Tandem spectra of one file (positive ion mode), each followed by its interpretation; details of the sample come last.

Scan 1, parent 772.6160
major [above 25% of base peak]	184.0735
minor [below 25%]	74.0663	119.0854 [C9H11+]	120.9664	124.9961	164.0092	185.0745	195.0058 [C5H8O6P+]	387.2863	463.2182	587.5084	629.4908 [C36H70O6P+ (loss of C8H17NO)]	633.5167	710.5164	712.4892	768.6075	770.5117	772.6195 [C44H87NO7P+ precursor]
Annotation: ether phosphatidylcholine; PC O-36:2; C44H86NO7P; [M+H]+. RT = 592 s

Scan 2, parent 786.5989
major [above 25% of base peak]	184.0722	603.5332 [C39H71O4+ (loss of C5H14NO4P)]
minor [below 25%]	77.0397	124.9988 [C2H6O4P+]	136.0823	139.0551 [C11H7+]	221.1175 [C13H17O3+]	251.1454	354.2850	356.1771	368.1425	420.7330	437.1905	449.7641	500.7447	542.3173	542.3811 [C26H57NO8P+]	605.5427
Annotation: Level 3: PC 36:2 | C44H84NO8P | [M+H]+. RT = 392 s

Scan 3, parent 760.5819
major [above 25% of base peak]	184.0722	437.1919
minor [below 25%]	119.9916 [C2H2NO5+]	125.0015	182.0320	185.0754	195.0752	222.8595	255.0517	262.2546 [C18H32N+]	292.0961	308.3384	329.1546	413.7539	472.2184	589.0877	757.3047	760.5814 [C42H83NO8P+ precursor]
Annotation: Lipid: PC 34:1 (C42H82NO8P, [M+H]+). RT = 381 s

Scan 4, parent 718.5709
major [above 25% of base peak]	184.0727
minor [below 25%]	54.9430	104.1123	133.0892 [C9H11N+•]	135.0046	199.1302	326.2144	337.1111	339.2956	407.1844	408.1481	408.1963	443.2099	485.8929	542.3171	564.0668	685.0285	702.4902
Annotation: Level 3: PC O-32:1 | C40H80NO7P | [M+H]+. RT = 421 s

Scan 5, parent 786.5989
major [above 25% of base peak]	184.0727
minor [below 25%]	86.0968 [C5H12N+]	104.1095	146.9835 [C4H4O4P+]	165.1591	184.1058	185.0891	196.1734	253.1757	543.4522 [C32H64O4P+]	603.5360 [C39H71O4+ (loss of C5H14NO4P)]	605.5298	647.4939	667.4811	667.5178	668.5266	745.4758	746.4797
Annotation: Ion formula C44H85NO8P+; adduct and structure open. Likely class: Glycerophospholipids. RT = 672 s

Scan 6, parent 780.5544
major [above 25% of base peak]	184.0719	389.3061 [C25H41O3+]	780.5508 [C44H79NO8P+ precursor]
minor [below 25%]	87.0451 [C4H7O2+]	135.0018	173.1109	175.1308	200.1178	203.1262	206.1423	550.9951	552.4893	605.5447	616.4958 [C38H66NO5+ (loss of C6H13O3P)]	642.5190 [C37H73NO5P+ (loss of C7H6O3)]	665.5190	666.5261	778.5634
Annotation: Level 3: PC 36:5 | C44H78NO8P | [M+H]+. RT = 620 s

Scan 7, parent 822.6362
major [above 25% of base peak]	184.0733
minor [below 25%]	86.0978	121.1095	125.0040	140.8522	154.0678	164.0092	185.0766	211.0405	557.2897	613.5435	634.5949 [C44H76NO+ (loss of C4H13O6P)]	635.4984 [C35H72O7P+ (loss of C13H17N)]	639.5199	644.4774	760.5311	818.6602	819.6138
Annotation: [M+H]+ of PC O-40:5, C48H88NO7P (rule-based lipid annotation). RT = 559 s

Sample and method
Organism: Homo sapiens
Instrument: maXis
Preparation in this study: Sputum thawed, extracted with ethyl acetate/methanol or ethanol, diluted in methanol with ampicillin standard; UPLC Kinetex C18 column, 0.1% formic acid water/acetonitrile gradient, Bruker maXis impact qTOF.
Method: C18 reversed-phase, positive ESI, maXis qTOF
Material: sputum
Title: Cross Sectional CF Sputum Samples
